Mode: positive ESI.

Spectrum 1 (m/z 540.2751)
101.0581 74 C5H9O2+
105.0329 206 C7H5O+
111.0429 81 C6H7O2+
123.0433 37
129.0547 33
165.0941 23
177.0893 999 C11H13O2+
178.0938 133
195.1015 43 C11H15O3+
199.0969 34
201.0148 21
201.1112 557 C10H17O4+
202.1152 36
261.1102 20
329.1564 31
377.1942 401 C21H29O6+
378.1947 129
395.2042 73 C21H31O7+
401.2162 158 C20H33O8+
402.2162 33
505.2441 122 C27H37O9+
523.2551 55 C27H39O10+
ID: Likely formula C27H38O10 ([M+NH4]+, ion C27H42NO10+). Estimated probability 0.97. Elutes at 5.7 min.

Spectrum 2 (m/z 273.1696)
99.0421 26 C5H7O2+
101.0580 41 C5H9O2+
111.0429 169 C6H7O2+
112.0457 20
113.9361 31
127.1054 25
129.0534 259 C6H9O3+
130.0567 26
137.0911 21
146.1329 28
155.1025 26
183.1004 103 C10H15O3+
186.0385 30
187.1167 31
201.1099 184 C10H17O4+
202.1111 71
273.1688 999 C14H25O5+ (precursor)
ID: Composition C14H25O5+; not identified further. Estimated probability 0.98. Elutes at 6.1 min.

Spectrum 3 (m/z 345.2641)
80.9367 21
101.0581 61 C5H9O2+
105.0323 384 C7H5O+
106.0344 119
111.0420 138 C6H7O2+
119.0968 23
127.1466 62 C9H19+
129.0543 465 C6H9O3+
130.0571 58
131.0614 29
147.0634 114 C6H11O4+
148.0666 31
163.0741 999 C10H11O2+
164.0774 214
165.0806 32
227.0795 21
243.1178 23
255.1942 349 C15H27O3+
256.1985 78
274.2115 33
283.2600 26
325.1775 21
ID: Likely formula C19H36O5 ([M+H]+, ion C19H37O5+). Class: Fatty Acyls. Estimated probability 0.97. Elutes at 6.2 min.

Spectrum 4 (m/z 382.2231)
91.0541 25
101.0577 34
105.0322 117 C7H5O+
111.0395 20
123.0413 25
129.0589 25
152.0435 24
171.1005 64 C9H15O3+
177.0896 999 C11H13O2+
177.1283 22
178.0936 130
179.0902 23
193.1611 21
243.1566 97 C13H23O4+
263.1259 29
271.0644 21
279.1299 20
369.1904 30
380.3440 22
ID: Likely formula C20H28O6 ([M+NH4]+, ion C20H32NO6+). Class: Benzene and substituted derivatives. Estimated probability 0.97. Elutes at 6.2 min.

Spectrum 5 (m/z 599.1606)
95.0487 59 C6H7O+
105.0333 80 C7H5O+
115.0519 60 C9H7+
116.0587 34
133.0856 125 C6H13O3+
149.0599 52 C9H9O2+
153.0676 80
163.0748 137 C10H11O2+
165.0691 46 C13H9+
175.0141 61 C6H8O4P+
177.0908 50 C11H13O2+
177.1099 62 C8H17O4+
183.0769 63 C6H16O4P+
193.0796 41
233.0356 100
251.0457 627
252.0500 78
263.0453 45
291.0766 999
292.0815 153
293.0836 40
301.1323 37
349.1172 530
350.1182 89
351.1212 34
365.1290 54
386.2189 33
422.3647 56
505.3009 39
587.3923 34
589.3823 34
593.9164 58
595.3761 69
596.3817 116
597.3801 78
599.1554 111 C30H33O9P2+ (precursor)
ID: Likely formula C30H32O9P2 ([M+H]+, ion C30H33O9P2+). Class: Organic phosphoric acids and derivatives. Estimated probability 0.96. Elutes at 6.4 min.
Possible structures for C30H32O9P2 [M+H]+ (probability): CC(COP(=O)(Oc1ccccc1)Oc1ccccc1)OC(C)COP(=O)(Oc1ccccc1)Oc1ccccc1 (0.15); O=P(OCCCOCCCOP(=O)(Oc1ccccc1)Oc1ccccc1)(Oc1ccccc1)Oc1ccccc1 (in silico) (0.06); CC(COCC(C)OP(=O)(Oc1ccccc1)Oc1ccccc1)OP(=O)(Oc1ccccc1)Oc1ccccc1 (in silico) (0.03); something else (0.76)

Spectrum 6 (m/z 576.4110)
101.0582 208 C5H9O2+
111.0441 399 C6H7O2+
129.0538 312 C6H9O3+
147.0648 65 C6H11O4+
201.1116 369 C10H17O4+
215.1272 445 C11H19O4+
216.1307 68
219.1161 62 C17H15+
255.1921 169 C15H27O3+
273.1681 382 C14H25O5+
273.2043 95 C15H29O4+
274.1685 75
287.1840 208 C15H27O5+
288.1840 140
327.2500 361 C19H35O4+
329.1573 219
341.2676 999 C20H37O4+
342.2708 123
343.1749 121
345.2630 185 C19H37O5+
359.2758 222 C20H39O5+
401.2158 338
402.2176 111
415.2328 603
416.2335 169
469.3110 99
473.3050 184 C25H45O8+
474.3161 70 C28H44NO5+
487.3234 341 C26H47O8+
541.3710 728 C30H53O8+
542.3732 207
543.3818 65
559.3837 875 C30H55O9+
560.3869 295
574.3165 69
576.4046 98 C30H58NO9+ (precursor)
ID: Likely formula C30H54O9 ([M+NH4]+, ion C30H58NO9+). Class: Fatty Acyls. Estimated probability 0.93. Elutes at 7.2 min.

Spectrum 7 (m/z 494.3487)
105.0316 170 C7H5O+
106.0351 50
111.0407 27
112.0465 26
123.0165 28
123.0430 55 C7H7O2+
145.1058 26
177.0197 30
177.0893 999 C11H13O2+
178.0928 172
179.0911 28
199.1362 31
204.0847 24
209.1141 24
217.1947 24
251.0449 24
260.1327 24
265.1622 24
277.2794 26
283.1762 26
283.2265 80 C17H31O3+
284.2220 25
305.1324 39
355.2286 46
355.2817 126 C21H39O4+
356.2826 45
377.2173 24
379.2705 27
379.2976 28
387.3472 30
435.3348 26
449.3819 46
455.2346 34
456.2379 40
477.3222 65 C28H45O6+
479.3254 24
ID: Likely formula C28H44O6 ([M+NH4]+, ion C28H48NO6+). Estimated probability 0.93. Elutes at 8.2 min.

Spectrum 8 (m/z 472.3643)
107.0476 25
125.0605 54 C7H9O2+
135.0436 31
153.0537 229 C8H9O3+
154.0568 24
171.0644 999 C8H11O4+
172.0665 50
173.0701 22
189.0748 27
283.1884 162 C16H27O4+
395.3098 32
ID: Likely formula C26H46O6 ([M+NH4]+, ion C26H50NO6+). Estimated probability 0.91. Elutes at 8.4 min.

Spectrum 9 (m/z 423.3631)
91.0551 79 C7H7+
95.0835 121 C7H11+
105.0679 140 C8H9+
107.0841 207 C8H11+
109.0994 204 C8H13+
119.0834 199 C9H11+
121.1008 255 C9H13+
133.0995 123 C10H13+
149.1298 120 C11H17+
159.1168 118 C12H15+
161.1289 92
163.1118 76 C11H15O+
167.1415 95 C11H19O+
175.1450 101
179.1809 67
191.1824 87
193.1542 99
203.1416 70 C14H19O+
203.1763 159 C15H23+
205.1573 92 C14H21O+
205.1947 171 C15H25+
217.1921 227 C16H25+
219.1727 423 C15H23O+
220.1762 89
231.1742 106 C16H23O+
231.2099 190 C17H27+
245.1911 89 C17H25O+
245.2253 135 C18H29+
246.1918 118
257.1884 79 C18H25O+
259.2043 96 C18H27O+
309.2632 71
327.2655 862 C23H35O+
328.2716 284
339.2669 280 C24H35O+
423.3596 999 C30H47O+ (precursor)
ID: Composition C30H47O+; not identified further. Estimated probability 0.97. Elutes at 8.5 min.

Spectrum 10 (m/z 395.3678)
93.0671 24
97.1006 23 C7H13+
105.0681 31 C8H9+
107.0831 20 C8H11+
109.1000 21 C8H13+
111.1142 26
117.0684 21 C9H9+
119.0826 20
123.1161 24 C9H15+
131.0841 48 C10H11+
133.1000 99 C10H13+
137.1308 21 C10H17+
139.1454 20
141.1623 30 C10H21+
143.0842 26 C11H11+
145.1006 150 C11H13+
147.1156 62 C11H15+
149.0224 45
149.1311 24 C11H17+
150.0252 35
151.0253 23
157.0993 45 C12H13+
159.1152 115 C12H15+
161.1305 37 C12H17+
173.1303 42 C13H17+
201.1616 24 C15H21+
213.1616 38 C16H21+
227.1764 21 C17H23+
237.1597 20
241.1924 56 C18H25+
255.2100 68 C19H27+
275.2730 31 C20H35+
289.2887 30 C21H37+
329.3195 29 C24H41+
393.2953 52
395.3659 999 C29H47+ (precursor)
ID: Composition C29H47+; not identified further. Class: Steroids and steroid derivatives. Estimated probability 0.93. Elutes at 8.5 min.

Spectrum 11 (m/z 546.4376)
101.0582 22
111.0417 70 C6H7O2+
129.0527 26
201.1113 111 C10H17O4+
239.2366 22
257.2439 22
273.1676 239 C14H25O5+
274.1690 24
311.2929 999 C20H39O2+
312.2960 203
313.2991 37
329.3043 50 C20H41O3+
511.3986 117 C30H55O6+
512.4048 42
529.4055 103 C30H57O7+
530.4142 33
ID: Likely formula C30H56O7 ([M+NH4]+, ion C30H60NO7+). Estimated probability 0.98. Elutes at 8.6 min.

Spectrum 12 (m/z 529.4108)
95.0817 28
101.0568 49
103.0710 24
109.1017 25
111.0424 68 C6H7O2+
119.0513 24
119.0860 24
120.9620 27
129.0538 24
135.1176 28
137.0960 24
149.0941 27
149.1305 27
172.0009 23
174.1011 24
197.1270 30
201.1099 170 C10H17O4+
209.1163 70 C12H17O3+
251.0594 32
257.2486 23
270.9302 24
273.1673 277 C14H25O5+
274.1725 47
311.2474 28
311.2938 999 C20H39O2+
312.2961 207
313.2921 58
329.3024 40 C20H41O3+
493.3837 53 C30H53O5+
494.3920 45
495.3899 29
509.4294 24
511.3989 74 C30H55O6+
512.4023 89
527.3226 55
529.4139 41
ID: Likely formula C30H56O7 ([M+H]+, ion C30H57O7+). Estimated probability 0.94. Elutes at 8.6 min.

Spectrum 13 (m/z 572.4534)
95.0836 37
101.0604 24
109.0979 21
111.0436 81 C6H7O2+
121.1009 22
173.1523 22
185.1299 24
201.1099 86 C10H17O4+
202.1121 29
231.1926 25
265.2487 51 C18H33O+
266.2634 24
273.1684 265 C14H25O5+
274.1697 44
283.2642 23
313.2366 30
337.3077 999 C22H41O2+
338.3110 232
339.3081 51
355.3183 76 C22H43O3+
465.3552 89
466.3556 46
537.4104 121 C32H57O6+
538.4137 38
555.4245 126 C32H59O7+
556.4259 41
557.4272 24
ID: Likely formula C32H58O7 ([M+NH4]+, ion C32H62NO7+). Estimated probability 0.96. Elutes at 8.7 min.

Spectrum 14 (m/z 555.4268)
101.0591 52 C5H9O2+
105.0665 33
107.0832 34
111.0410 67
119.0838 57 C9H11+
129.0560 57
133.0870 33
135.1148 34
147.0755 40
153.0847 34
177.0880 39
185.0471 39
201.1089 85 C10H17O4+
209.1196 48
227.1312 39
231.2176 37
239.1384 34
258.1966 37
265.2535 115 C18H33O+
273.1695 202 C14H25O5+
274.1645 57
337.3082 999 C22H41O2+
338.3100 224
339.3177 46
370.2533 40
381.3283 43
399.1354 39
465.3530 150 C28H49O5+
466.3575 40
509.3955 196
510.3929 78
511.3910 40 C30H55O6+
512.4121 36
521.4189 52
523.4302 39
537.4061 127 C32H57O6+
ID: Composition C32H59O7+; not identified further. This ion alone may not settle the call. Estimated probability 0.91. Elutes at 8.7 min.

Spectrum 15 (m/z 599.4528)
101.0603 113 C5H9O2+
105.0330 105 C7H5O+
111.0429 190 C6H7O2+
121.0620 59
129.0532 395 C6H9O3+
130.0554 68
161.0581 66 C10H9O2+
177.0905 279 C11H13O2+
183.1006 69 C10H15O3+
201.1103 319 C10H17O4+
202.1131 74
225.0730 123 C11H13O5+
255.1935 509 C15H27O3+
256.1967 159
264.1213 198
273.2029 103 C15H29O4+
274.2052 85
281.1337 90
282.1313 130
299.1465 71 C15H23O6+
311.1467 67 C16H23O6+
313.2366 62 C18H33O4+
327.2524 999 C19H35O4+
328.2556 245
329.1576 113 C16H25O7+
338.1950 225
339.2000 75
345.2600 157 C19H37O5+
394.2690 56
411.2760 102 C23H39O6+
437.2867 113
455.2994 124 C25H43O7+
473.3097 145 C25H45O8+
523.3974 104 C31H55O6+
524.4024 74
599.4543 79 C34H63O8+ (precursor)
ID: Likely formula C34H62O8 ([M+H]+, ion C34H63O8+). Estimated probability 0.93. Elutes at 9.0 min.

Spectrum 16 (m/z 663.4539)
93.0685 56 C7H9+
117.0532 67
119.0860 61 C9H11+
148.1271 73
177.0860 70
181.0474 64
211.1028 59
233.1714 61
244.1357 67
251.0473 137
307.1098 156
311.2943 95
312.2921 64
327.0752 634
328.0808 204
337.2476 59
351.2532 70
365.1455 64
373.1895 67 C22H30O3P+
377.2679 67
383.1385 488 C22H24O4P+
384.1414 234
414.3110 64
433.3630 75
439.1994 368 C26H32O4P+
440.2082 92
495.2621 156 C30H40O4P+
496.2703 61
551.3224 173 C34H48O4P+
583.8947 87
607.3876 463 C38H56O4P+
608.3931 117
660.5254 78
661.4485 87
661.5096 106
663.4496 999 C42H64O4P+ (precursor)
ID: Composition C42H64O4P+; not identified further. Class: Organic phosphoric acids and derivatives. Estimated probability 0.97. Elutes at 9.0 min.
Possible structures for C42H63O4P [M+H]+ (probability): Tris(2,4-di-tert-butylphenyl)phosphate, CC(C)(C)c1ccc(OP(=O)(Oc2ccc(C(C)(C)C)cc2C(C)(C)C)Oc2ccc(C(C)(C)C)cc2C(C)(C)C)c(C(C)(C)C)c1 (0.18); something else (0.82)

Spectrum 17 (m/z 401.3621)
96.0866 80
157.0957 62
177.0887 130
199.0724 49
207.2126 68
283.2612 999 C18H35O2+
284.2660 133
285.2720 89
399.3071 163
399.3897 65
ID: Composition C24H49O4+; not identified further. Estimated probability 0.97. Elutes at 9.1 min.
Possible structures for C24H48O4 [M+H]+ (probability): 2-(2-butoxyethoxy)ethyl hexadecanoate, CCCCCCCCCCCCCCCC(=O)OCCOCCOCCCC (0.11); something else (0.89)

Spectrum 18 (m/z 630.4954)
101.0583 57 C5H9O2+
111.0441 92 C6H7O2+
112.0483 54
129.0533 145 C6H9O3+
147.0620 25
173.1517 62 C10H21O2+
177.1108 25
215.1258 165 C11H19O4+
216.1284 24
231.1911 25
255.1963 108
269.2100 48 C16H29O3+
281.2467 25
283.2630 130 C18H35O2+
327.2491 74 C19H35O4+
329.1575 33
330.1679 29
341.2672 999 C20H37O4+
342.2717 202
343.1736 36
343.2723 37
359.2797 79 C20H39O5+
360.2789 45
437.2870 28
455.2971 25
469.3159 178
470.3177 35
473.3080 46 C25H45O8+
487.3272 310 C26H47O8+
488.3314 53
611.4641 27
613.4655 449 C35H65O8+
614.4681 170
615.4716 59
615.5625 31
630.4918 156 C35H68NO8+ (precursor)
ID: Likely formula C35H64O8 ([M+NH4]+, ion C35H68NO8+). Estimated probability 0.92. Elutes at 9.2 min.

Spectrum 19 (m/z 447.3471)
121.0299 52
129.9860 71
141.1658 112
149.0215 999 C8H5O3+
150.0243 52
151.0401 71
252.0413 71
289.1873 48
315.1813 82
365.1357 224
381.2636 71
383.3200 75
385.0892 75
405.3461 142
406.2970 71
433.2595 104
442.2569 71
444.3430 93
445.0919 71
ID: Composition C28H47O4+; not identified further. Estimated probability 0.96. Elutes at 9.6 min.

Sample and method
Organism: Homo sapiens
Acquired on: maXis
Material: skin swab
Title: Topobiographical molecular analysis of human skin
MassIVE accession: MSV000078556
